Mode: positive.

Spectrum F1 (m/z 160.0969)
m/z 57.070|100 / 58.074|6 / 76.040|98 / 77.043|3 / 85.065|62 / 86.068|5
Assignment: Composition C7H14NO3+; not identified further. Likely class: Carboxylic acids and derivatives. Retention 0.9 min.
Peak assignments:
57.070 C4H9+
76.040 C2H6NO2+ (loss of C5H8O)
85.065 C5H9O+ (loss of C2H5NO2)

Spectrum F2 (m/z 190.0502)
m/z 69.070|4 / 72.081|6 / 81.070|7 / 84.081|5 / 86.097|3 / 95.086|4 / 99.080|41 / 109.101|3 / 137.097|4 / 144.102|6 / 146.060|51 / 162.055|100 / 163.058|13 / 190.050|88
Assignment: Ion C10H8NO3+, likely [M+H]+ of C10H7NO3; structure open. Retention 1.7 min.
Peak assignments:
146.060 C9H8NO+ (loss of CO2)
162.055 C9H8NO2+ (loss of CO)
190.050 C10H8NO3+ (precursor)

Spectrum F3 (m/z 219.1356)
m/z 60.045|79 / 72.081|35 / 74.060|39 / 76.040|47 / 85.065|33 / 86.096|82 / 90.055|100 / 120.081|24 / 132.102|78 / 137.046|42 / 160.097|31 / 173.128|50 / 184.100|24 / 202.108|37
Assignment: Ion C9H19N2O4+, likely [M+H]+ of C9H18N2O4; structure open. Retention 0.9 min.
Candidates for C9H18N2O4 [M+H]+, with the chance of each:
Ser-Ile, CCC(C)C(NC(=O)C(N)CO)C(=O)O, p=0.08
Serylleucine, CC(C)CC(NC(=O)C(N)CO)C(=O)O, p=0.05
none of these, p=0.87
Peak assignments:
60.045 C2H6NO+
72.081 C4H10N+
74.060 C3H8NO+
76.040 C2H6NO2+
85.065 C5H9O+
86.096 C5H12N+
90.055 C3H8NO2+
120.081 C8H10N+ (loss of CH9NO4)
132.102 C6H14NO2+ (loss of C3H5NO2)
160.097 C7H14NO3+ (loss of C2H5NO)
173.128 C8H17N2O2+ (loss of CH2O2)
202.108 C9H16NO4+ (loss of NH3)

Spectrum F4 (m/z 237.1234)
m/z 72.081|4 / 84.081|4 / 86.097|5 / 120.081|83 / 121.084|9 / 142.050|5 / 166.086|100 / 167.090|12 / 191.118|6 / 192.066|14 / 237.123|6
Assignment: Composition C12H17N2O3+; not identified further. Likely class: Carboxylic acids and derivatives. Retention 1.1 min.
Candidates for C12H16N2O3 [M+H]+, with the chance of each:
Ala-phe, CC(N)C(=O)NC(Cc1ccccc1)C(=O)O, p=0.29
2-(ethylcarbamoylamino)-3-phenylpropanoic acid, CCNC(=O)NC(Cc1ccccc1)C(=O)O, p=0.08
beta-Ala-Phe, NCCC(=O)NC(Cc1ccccc1)C(=O)O, p=0.03
none of these, p=0.60
Peak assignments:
86.097 C5H12N+
120.081 C8H10N+
142.050 C6H8NO3+ (loss of C6H9N)
166.086 C9H12NO2+ (loss of C3H5NO)
191.118 C11H15N2O+ (loss of CH2O2)
192.066 C10H10NO3+ (loss of C2H7N)
237.123 C12H17N2O3+ (precursor)

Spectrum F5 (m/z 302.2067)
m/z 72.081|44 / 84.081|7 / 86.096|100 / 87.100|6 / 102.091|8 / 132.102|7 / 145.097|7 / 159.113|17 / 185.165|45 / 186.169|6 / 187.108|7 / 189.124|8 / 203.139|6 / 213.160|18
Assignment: Ion C14H28N3O4+, likely [M+H]+ of C14H27N3O4; structure open. Likely class: Polypeptides. Retention 0.9 min.
Candidates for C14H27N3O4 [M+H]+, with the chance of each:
Ile-Val-Ala, CCC(C)C(N)C(=O)NC(C(=O)NC(C)C(=O)O)C(C)C, p=0.06
Val-Ile-Ala, CCC(C)C(NC(=O)C(N)C(C)C)C(=O)NC(C)C(=O)O, p=0.04
none of these, p=0.90
Peak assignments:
72.081 C4H10N+
84.081 C5H10N+
86.096 C5H12N+
102.091 C5H12NO+
132.102 C6H14NO2+
145.097 C6H13N2O2+
159.113 C7H15N2O2+
185.165 C10H21N2O+
187.108 C8H15N2O3+
189.124 C8H17N2O3+
203.139 C9H19N2O3+ (loss of C5H9NO)
213.160 C11H21N2O2+ (loss of C3H7NO2)

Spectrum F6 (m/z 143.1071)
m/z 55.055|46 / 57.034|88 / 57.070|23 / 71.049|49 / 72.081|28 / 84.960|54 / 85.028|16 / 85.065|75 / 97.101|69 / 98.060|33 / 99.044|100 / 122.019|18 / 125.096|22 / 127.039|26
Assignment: Composition C8H15O2+; not identified further. Retention 1.2 min.
Peak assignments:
55.055 C4H7+ (loss of C4H8O2)
57.034 C3H5O+ (loss of C5H10O)
57.070 C4H9+ (loss of C4H6O2)
71.049 C4H7O+ (loss of C4H8O)
85.028 C4H5O2+ (loss of C4H10)
85.065 C5H9O+ (loss of C3H6O)
97.101 C7H13+ (loss of CH2O2)
99.044 C5H7O2+ (loss of C3H8)
125.096 C8H13O+ (loss of H2O)

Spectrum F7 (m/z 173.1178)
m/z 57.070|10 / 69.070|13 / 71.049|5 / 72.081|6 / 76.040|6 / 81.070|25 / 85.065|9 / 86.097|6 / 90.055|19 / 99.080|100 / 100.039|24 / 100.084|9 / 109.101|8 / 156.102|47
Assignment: Composition C9H17O3+; not identified further. Retention 1.6 min.
Peak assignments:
57.070 C4H9+
69.070 C5H9+
71.049 C4H7O+
81.070 C6H9+ (loss of C3H8O3)
85.065 C5H9O+ (loss of C4H8O2)
99.080 C6H11O+ (loss of C3H6O2)
109.101 C8H13+ (loss of CH2O2 + H2O)

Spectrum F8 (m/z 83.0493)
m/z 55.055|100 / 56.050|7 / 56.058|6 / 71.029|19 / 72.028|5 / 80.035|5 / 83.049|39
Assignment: Composition C5H7O+; not identified further. Retention 1.1 min.
Candidates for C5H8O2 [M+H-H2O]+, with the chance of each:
3-methyl-2,5-dihydrofuran-2-ol, CC1=CCOC1O, p=0.10
none of these, p=0.90
Peak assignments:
55.055 C4H7+ (loss of CO)
83.049 C5H7O+ (precursor)

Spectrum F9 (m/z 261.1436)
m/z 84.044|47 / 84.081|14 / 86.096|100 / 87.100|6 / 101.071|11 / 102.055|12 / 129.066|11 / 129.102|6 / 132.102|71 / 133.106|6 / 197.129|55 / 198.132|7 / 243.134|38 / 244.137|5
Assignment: Ion C11H21N2O5+, likely [M+H]+ of C11H20N2O5; structure open. Likely class: Carboxylic acids and derivatives. Retention 0.8 min.
Candidates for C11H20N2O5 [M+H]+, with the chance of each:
Glu-Leu, CC(C)CC(NC(=O)C(N)CCC(=O)O)C(=O)O, p=0.19
glutamylisoleucine, CCC(C)C(NC(=O)C(N)CCC(=O)O)C(=O)O, p=0.10
none of these, p=0.71
Peak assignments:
84.044 C4H6NO+
84.081 C5H10N+
86.096 C5H12N+
101.071 C4H9N2O+
102.055 C4H8NO2+
129.066 C5H9N2O2+
129.102 C6H13N2O+
132.102 C6H14NO2+
197.129 C10H17N2O2+ (loss of CH2O2 + H2O)
243.134 C11H19N2O4+ (loss of H2O)

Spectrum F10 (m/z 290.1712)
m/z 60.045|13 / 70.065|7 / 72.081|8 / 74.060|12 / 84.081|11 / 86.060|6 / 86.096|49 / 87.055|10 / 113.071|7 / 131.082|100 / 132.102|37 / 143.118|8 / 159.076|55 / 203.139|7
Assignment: Ion C12H24N3O5+, likely [M+H]+ of C12H23N3O5; structure open. Likely class: Carboxylic acids and derivatives. Retention 0.9 min.
Candidates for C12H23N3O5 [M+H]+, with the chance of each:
Gly-Thr-Leu, CC(C)CC(NC(=O)C(NC(=O)CN)C(C)O)C(=O)O, p=0.14
Gly-Thr-Ile, CCC(C)C(NC(=O)C(NC(=O)CN)C(C)O)C(=O)O, p=0.03
none of these, p=0.83
Peak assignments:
60.045 C2H6NO+
70.065 C4H8N+
72.081 C4H10N+
74.060 C3H8NO+
84.081 C5H10N+
86.060 C4H8NO+
86.096 C5H12N+
87.055 C3H7N2O+
113.071 C5H9N2O+
131.082 C5H11N2O2+
132.102 C6H14NO2+
143.118 C7H15N2O+
159.076 C6H11N2O3+
203.139 C9H19N2O3+ (loss of C3H5NO2)

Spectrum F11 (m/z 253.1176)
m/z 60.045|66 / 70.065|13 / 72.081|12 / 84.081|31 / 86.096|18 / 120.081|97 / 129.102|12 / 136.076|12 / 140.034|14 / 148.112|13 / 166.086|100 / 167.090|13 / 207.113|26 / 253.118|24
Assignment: C12H16N2O4, seen as [M+H]+. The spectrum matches Ser-phe, NC(CO)C(=O)NC(Cc1ccccc1)C(=O)O (MSI level 2). (Carboxylic acids and derivatives). Retention 0.8 min.
Peak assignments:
60.045 C2H6NO+
70.065 C4H8N+
72.081 C4H10N+
84.081 C5H10N+
86.096 C5H12N+
120.081 C8H10N+ phenylalanine immonium
129.102 C6H13N2O+
136.076 C8H10NO+
166.086 C9H12NO2+ (piece *NC(Cc1ccccc1)C(=O)O)
207.113 C11H15N2O2+ (loss of CH2O2)
253.118 C12H17N2O4+ (precursor)

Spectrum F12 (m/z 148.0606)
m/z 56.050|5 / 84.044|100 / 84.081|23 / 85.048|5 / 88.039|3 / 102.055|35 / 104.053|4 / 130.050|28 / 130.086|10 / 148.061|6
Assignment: Putatively glutamic acid (C5H9NO4, [M+H]+): NC(CCC(=O)O)C(=O)O. (Organic acids and derivatives / Carboxylic acids and derivatives). Retention 0.8 min.
Peak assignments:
56.050 C3H6N+ (loss of C2H4O4)
84.044 C4H6NO+ (loss of CH2O2 + H2O)
102.055 C4H8NO2+ (loss of CH2O2)
130.050 C5H8NO3+ (loss of H2O)
148.061 C5H10NO4+ (precursor)

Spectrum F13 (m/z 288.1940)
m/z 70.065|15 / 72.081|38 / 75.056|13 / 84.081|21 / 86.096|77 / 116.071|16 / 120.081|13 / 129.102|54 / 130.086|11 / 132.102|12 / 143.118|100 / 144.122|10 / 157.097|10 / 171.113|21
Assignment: Ion C13H26N3O4+, likely [M+H]+ of C13H25N3O4; structure open. Retention 1.7 min.
Candidates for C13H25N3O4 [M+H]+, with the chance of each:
Gly-Ile-Val, CCC(C)C(NC(=O)CN)C(=O)NC(C(=O)O)C(C)C, p=0.23
Gly-Leu-Val, CC(C)CC(NC(=O)CN)C(=O)NC(C(=O)O)C(C)C, p=0.07
none of these, p=0.70
Peak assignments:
70.065 C4H8N+
72.081 C4H10N+
75.056 C2H7N2O+
84.081 C5H10N+
86.096 C5H12N+
116.071 C5H10NO2+
120.081 C8H10N+
129.102 C6H13N2O+
130.086 C6H12NO2+
132.102 C6H14NO2+
143.118 C7H15N2O+
157.097 C7H13N2O2+
171.113 C8H15N2O2+

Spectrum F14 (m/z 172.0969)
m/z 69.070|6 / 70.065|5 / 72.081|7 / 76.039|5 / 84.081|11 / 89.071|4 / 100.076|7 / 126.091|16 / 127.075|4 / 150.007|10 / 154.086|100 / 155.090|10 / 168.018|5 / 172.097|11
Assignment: Composition C8H14NO3+; not identified further. Retention 1.1 min.
Peak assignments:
69.070 C5H9+
70.065 C4H8N+
72.081 C4H10N+
76.039 C2H6NO2+ (loss of C6H8O)
84.081 C5H10N+ (loss of C3H4O3)
100.076 C5H10NO+ (loss of C3H4O2)
126.091 C7H12NO+ (loss of CH2O2)
127.075 C7H11O2+ (loss of CH3NO)
154.086 C8H12NO2+ (loss of H2O)
172.097 C8H14NO3+ (precursor)

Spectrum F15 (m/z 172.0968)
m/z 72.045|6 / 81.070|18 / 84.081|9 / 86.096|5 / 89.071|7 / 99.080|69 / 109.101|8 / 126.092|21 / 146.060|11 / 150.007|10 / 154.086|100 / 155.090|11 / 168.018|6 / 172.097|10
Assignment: Composition C8H14NO3+; not identified further. Retention 1.2 min.
Peak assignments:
72.045 C3H6NO+
81.070 C6H9+ (loss of C2H5NO3)
84.081 C5H10N+ (loss of C3H4O3)
86.096 C5H12N+ (loss of C3H2O3)
99.080 C6H11O+ (loss of C2H3NO2)
126.092 C7H12NO+ (loss of CH2O2)
154.086 C8H12NO2+ (loss of H2O)
172.097 C8H14NO3+ (precursor)

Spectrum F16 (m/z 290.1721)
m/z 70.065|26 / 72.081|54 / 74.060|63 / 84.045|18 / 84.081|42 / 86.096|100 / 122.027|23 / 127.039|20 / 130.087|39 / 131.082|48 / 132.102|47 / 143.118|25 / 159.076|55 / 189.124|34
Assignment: Ion C12H24N3O5+, likely [M+H]+ of C12H23N3O5; structure open. Retention 1.2 min.
Candidates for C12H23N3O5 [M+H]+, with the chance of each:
Thr-Gly-Leu, CC(C)CC(NC(=O)CNC(=O)C(N)C(C)O)C(=O)O, p=0.29
Thr-Gly-Ile, CCC(C)C(NC(=O)CNC(=O)C(N)C(C)O)C(=O)O, p=0.13
none of these, p=0.58
Peak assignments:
70.065 C4H8N+
72.081 C4H10N+
74.060 C3H8NO+
84.045 C4H6NO+
84.081 C5H10N+
86.096 C5H12N+
127.039 C6H7O3+
130.087 C6H12NO2+
131.082 C5H11N2O2+
132.102 C6H14NO2+
143.118 C7H15N2O+
159.076 C6H11N2O3+
189.124 C8H17N2O3+

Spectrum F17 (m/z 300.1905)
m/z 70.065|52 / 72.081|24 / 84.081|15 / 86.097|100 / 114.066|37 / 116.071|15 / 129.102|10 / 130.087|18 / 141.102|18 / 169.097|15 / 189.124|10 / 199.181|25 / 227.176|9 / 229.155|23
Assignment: Ion C14H26N3O4+, likely [M+H]+ of C14H25N3O4; structure open. Retention 1.3 min.
Candidates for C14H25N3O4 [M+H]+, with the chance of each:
Ala-Ile-Pro, CCC(C)C(NC(=O)C(C)N)C(=O)N1CCCC1C(=O)O, p=0.14
none of these, p=0.86
Peak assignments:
70.065 C4H8N+
72.081 C4H10N+
84.081 C5H10N+
86.097 C5H12N+
114.066 C4H8N3O+
116.071 C5H10NO2+
129.102 C6H13N2O+
130.087 C6H12NO2+
141.102 C7H13N2O+
169.097 C8H13N2O2+
189.124 C8H17N2O3+
199.181 C11H23N2O+
227.176 C12H23N2O2+ (loss of C2H3NO2)
229.155 C11H21N2O3+ (loss of C3H5NO)

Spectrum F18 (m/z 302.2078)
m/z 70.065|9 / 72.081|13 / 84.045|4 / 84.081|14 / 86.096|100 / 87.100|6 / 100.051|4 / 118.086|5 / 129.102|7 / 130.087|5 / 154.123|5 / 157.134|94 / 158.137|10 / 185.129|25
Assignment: Ion C14H28N3O4+, likely [M+H]+ of C14H27N3O4; structure open. Retention 1.7 min.
Candidates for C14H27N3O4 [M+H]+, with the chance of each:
Ala-Ile-Val, CCC(C)C(NC(=O)C(C)N)C(=O)NC(C(=O)O)C(C)C, p=0.11
Ala-Leu-Val, CC(C)CC(NC(=O)C(C)N)C(=O)NC(C(=O)O)C(C)C, p=0.05
none of these, p=0.84
Peak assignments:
70.065 C4H8N+
72.081 C4H10N+
84.045 C4H6NO+
84.081 C5H10N+
86.096 C5H12N+
100.051 C3H6N3O+
118.086 C5H12NO2+
129.102 C6H13N2O+
130.087 C6H12NO2+
154.123 C9H16NO+
157.134 C8H17N2O+
185.129 C9H17N2O2+

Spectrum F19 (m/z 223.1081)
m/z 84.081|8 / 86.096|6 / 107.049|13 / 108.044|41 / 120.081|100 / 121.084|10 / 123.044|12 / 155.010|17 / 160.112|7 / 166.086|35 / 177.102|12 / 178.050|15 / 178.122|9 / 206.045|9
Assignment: Formula C11H14N2O3, ion [M+H]+. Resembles Glycyl-L-phenylalanine (OC(=O)C(Cc1ccccc1)NC(=O)CN) but not peak for peak; possibly an isomer. Class: Carboxylic acids and derivatives. Retention 0.8 min.
Peak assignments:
84.081 C5H10N+
86.096 C5H12N+
107.049 C7H7O+
108.044 C6H6NO+
120.081 C8H10N+
166.086 C9H12NO2+ (loss of C2H3NO)
177.102 C10H13N2O+ (loss of CH2O2)
178.050 C9H8NO3+ (loss of C2H7N)

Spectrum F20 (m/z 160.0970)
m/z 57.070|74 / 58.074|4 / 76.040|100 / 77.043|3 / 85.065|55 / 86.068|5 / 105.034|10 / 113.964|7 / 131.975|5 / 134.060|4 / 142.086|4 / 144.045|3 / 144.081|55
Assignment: Ion C7H14NO3+, likely [M+H]+ of C7H13NO3; structure open. Likely class: Carboxylic acids and derivatives. Retention 1.5 min.
Candidates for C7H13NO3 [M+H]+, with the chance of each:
Gly-C5:0, CCCCC(=O)NCC(=O)O, p=0.13
Isovalerylglycine, CC(C)CC(=O)NCC(=O)O, p=0.07
none of these, p=0.80
Peak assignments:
57.070 C4H9+
76.040 C2H6NO2+ (loss of C5H8O)
85.065 C5H9O+ (loss of C2H5NO2)

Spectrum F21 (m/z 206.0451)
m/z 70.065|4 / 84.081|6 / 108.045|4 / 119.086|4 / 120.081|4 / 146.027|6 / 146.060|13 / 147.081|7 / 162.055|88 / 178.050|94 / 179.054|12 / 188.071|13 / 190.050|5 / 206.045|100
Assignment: Ion C10H8NO4+, likely [M+H]+ of C10H7NO4; structure open. Likely class: Quinolines and derivatives. Retention 0.9 min.
Candidates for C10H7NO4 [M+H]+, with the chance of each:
xanthurenic acid, O=C(O)c1cc(O)c2cccc(O)c2n1, p=0.20
6-hydroxykynurenic acid, O=C(O)c1cc(=O)c2cc(O)ccc2[nH]1, p=0.04
none of these, p=0.76
Peak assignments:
162.055 C9H8NO2+ (loss of CO2)
178.050 C9H8NO3+ (loss of CO)
206.045 C10H8NO4+ (precursor)

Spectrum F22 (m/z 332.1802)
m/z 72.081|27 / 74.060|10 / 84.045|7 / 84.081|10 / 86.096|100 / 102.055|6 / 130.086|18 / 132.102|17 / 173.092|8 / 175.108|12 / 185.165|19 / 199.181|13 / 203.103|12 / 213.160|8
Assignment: Ion C14H26N3O6+, likely [M+H]+ of C14H25N3O6; structure open. Retention 1.0 min.
Peak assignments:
72.081 C4H10N+
74.060 C3H8NO+
84.045 C4H6NO+
84.081 C5H10N+
86.096 C5H12N+
102.055 C4H8NO2+
130.086 C6H12NO2+
132.102 C6H14NO2+
173.092 C7H13N2O3+
175.108 C7H15N2O3+
185.165 C10H21N2O+
199.181 C11H23N2O+
203.103 C8H15N2O4+
213.160 C11H21N2O2+

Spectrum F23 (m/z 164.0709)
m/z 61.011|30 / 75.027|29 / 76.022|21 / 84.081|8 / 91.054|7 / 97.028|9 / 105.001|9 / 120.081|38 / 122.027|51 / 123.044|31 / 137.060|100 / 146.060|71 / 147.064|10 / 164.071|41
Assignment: Composition C9H10NO2+; not identified further. Retention 1.5 min.
Peak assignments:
91.054 C7H7+ (loss of C2H3NO2)
97.028 C5H5O2+ (loss of C4H5N)
120.081 C8H10N+ (loss of CO2)
123.044 C7H7O2+ (loss of C2H3N)
137.060 C8H9O2+ (loss of HCN)
146.060 C9H8NO+ (loss of H2O)
164.071 C9H10NO2+ (precursor)

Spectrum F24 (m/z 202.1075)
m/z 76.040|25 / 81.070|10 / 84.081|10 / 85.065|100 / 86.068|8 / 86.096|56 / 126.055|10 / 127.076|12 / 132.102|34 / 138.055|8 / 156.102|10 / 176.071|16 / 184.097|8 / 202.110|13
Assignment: Composition C9H16NO4+; not identified further. Likely class: Carboxylic acids and derivatives. Retention 1.4 min.
Peak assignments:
76.040 C2H6NO2+
81.070 C6H9+
84.081 C5H10N+
85.065 C5H9O+
86.096 C5H12N+
126.055 C6H8NO2+ (loss of C3H8O2)
127.076 C7H11O2+ (loss of C2H5NO2)
132.102 C6H14NO2+ (loss of C3H2O2)
138.055 C7H8NO2+ (loss of C2H8O2)
156.102 C8H14NO2+ (loss of CH2O2)
184.097 C9H14NO3+ (loss of H2O)

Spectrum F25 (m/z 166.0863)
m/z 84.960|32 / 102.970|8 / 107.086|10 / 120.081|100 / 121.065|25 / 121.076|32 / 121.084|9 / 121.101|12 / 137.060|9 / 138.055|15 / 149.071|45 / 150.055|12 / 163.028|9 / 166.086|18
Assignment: Ion C9H12NO2+, likely [M+H]+ of C9H11NO2; structure open. Retention 1.3 min.
Peak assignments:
107.086 C8H11+ (loss of CHNO2)
120.081 C8H10N+ (loss of CH2O2)
121.065 C8H9O+ (loss of CH3NO)
137.060 C8H9O2+ (loss of CH3N)
138.055 C7H8NO2+ (loss of C2H4)
150.055 C8H8NO2+ (loss of CH4)
166.086 C9H12NO2+ (precursor)

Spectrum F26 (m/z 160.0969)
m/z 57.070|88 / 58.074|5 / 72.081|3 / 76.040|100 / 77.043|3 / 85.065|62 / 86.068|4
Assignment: Composition C7H14NO3+; not identified further. Likely class: Carboxylic acids and derivatives. Retention 1.1 min.
Peak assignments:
57.070 C4H9+
76.040 C2H6NO2+ (loss of C5H8O)
85.065 C5H9O+ (loss of C2H5NO2)

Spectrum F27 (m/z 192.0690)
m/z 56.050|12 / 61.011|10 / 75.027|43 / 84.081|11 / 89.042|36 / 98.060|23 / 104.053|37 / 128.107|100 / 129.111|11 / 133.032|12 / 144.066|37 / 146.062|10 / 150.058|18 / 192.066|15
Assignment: Ion C7H14NO3S+, likely [M+H]+ of C7H13NO3S; structure open. Retention 1.2 min.
Peak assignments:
56.050 C3H6N+
61.011 C2H5S+
75.027 C3H7S+
84.081 C5H10N+
89.042 C4H9S+
98.060 C5H8NO+ (loss of C2H6O2S)
104.053 C4H10NS+ (loss of C3H4O3)
128.107 C7H14NO+ (loss of O2S)
133.032 C5H9O2S+ (loss of C2H5NO)
144.066 C6H10NO3+ (loss of CH4S)
150.058 C5H12NO2S+ (loss of C2H2O)

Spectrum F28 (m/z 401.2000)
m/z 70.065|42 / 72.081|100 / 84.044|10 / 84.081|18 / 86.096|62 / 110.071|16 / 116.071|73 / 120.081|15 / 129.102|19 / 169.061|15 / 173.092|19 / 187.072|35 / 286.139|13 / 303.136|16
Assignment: Ion C17H29N4O7+, likely [M+H]+ of C17H28N4O7; structure open. Retention 1.3 min.
Candidates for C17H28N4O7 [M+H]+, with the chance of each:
CC(C)C(NC(=O)CNC(=O)C(N)CCC(=O)O)C(=O)N1CCCC1C(=O)O (in silico), p=0.16
none of these, p=0.84
Peak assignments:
70.065 C4H8N+
72.081 C4H10N+
84.044 C4H6NO+
84.081 C5H10N+
86.096 C5H12N+
110.071 C5H8N3+
116.071 C5H10NO2+
120.081 C8H10N+
129.102 C6H13N2O+
169.061 C7H9N2O3+
173.092 C7H13N2O3+
187.072 C7H11N2O4+
286.139 C12H20N3O5+
303.136 C16H19N2O4+ (loss of CH10N2O3)

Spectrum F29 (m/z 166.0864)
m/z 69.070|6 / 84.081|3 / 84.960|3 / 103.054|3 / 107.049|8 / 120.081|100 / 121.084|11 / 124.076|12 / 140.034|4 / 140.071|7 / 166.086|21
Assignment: Composition C9H12NO2+; not identified further. Likely class: Carboxylic acids and derivatives. May be an in-source fragment. Retention 0.9 min.
Peak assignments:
69.070 C5H9+ (loss of C4H3NO2)
107.049 C7H7O+ (loss of C2H5NO)
120.081 C8H10N+ (loss of CH2O2)
124.076 C7H10NO+ (loss of C2H2O)
140.071 C7H10NO2+ (loss of C2H2)
166.086 C9H12NO2+ (precursor)

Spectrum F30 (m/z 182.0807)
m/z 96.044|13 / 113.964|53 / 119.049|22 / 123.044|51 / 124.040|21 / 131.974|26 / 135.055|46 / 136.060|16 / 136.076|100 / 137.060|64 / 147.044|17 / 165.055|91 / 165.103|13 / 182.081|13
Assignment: Composition C9H12NO3+; not identified further. May be an in-source fragment. Retention 0.8 min.
Peak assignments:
96.044 C5H6NO+ (loss of C4H6O2)
119.049 C8H7O+ (loss of CH5NO2)
123.044 C7H7O2+ (loss of C2H5NO)
124.040 C6H6NO2+ (loss of C3H6O)
136.076 C8H10NO+ (loss of CH2O2)
137.060 C8H9O2+ (loss of CH3NO)
147.044 C9H7O2+ (loss of H2O + NH3)
165.055 C9H9O3+ (loss of NH3)
182.081 C9H12NO3+ (precursor)

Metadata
Source: Mus musculus
Instrument: Q Exactive
Preparation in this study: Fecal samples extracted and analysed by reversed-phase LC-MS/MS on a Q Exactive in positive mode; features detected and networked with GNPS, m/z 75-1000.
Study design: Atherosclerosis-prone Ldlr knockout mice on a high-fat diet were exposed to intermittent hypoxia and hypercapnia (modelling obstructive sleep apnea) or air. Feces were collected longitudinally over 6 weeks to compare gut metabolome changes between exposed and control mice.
Genotype: Ldlr knockout
Method: RPLC positive mode Q Exactive
Health: obstructive sleep apnea model
Material: feces
Medium: high-fat diet
Treatment: intermittent hypoxia and hypercapnia
Time: age 10 weeks
Dataset: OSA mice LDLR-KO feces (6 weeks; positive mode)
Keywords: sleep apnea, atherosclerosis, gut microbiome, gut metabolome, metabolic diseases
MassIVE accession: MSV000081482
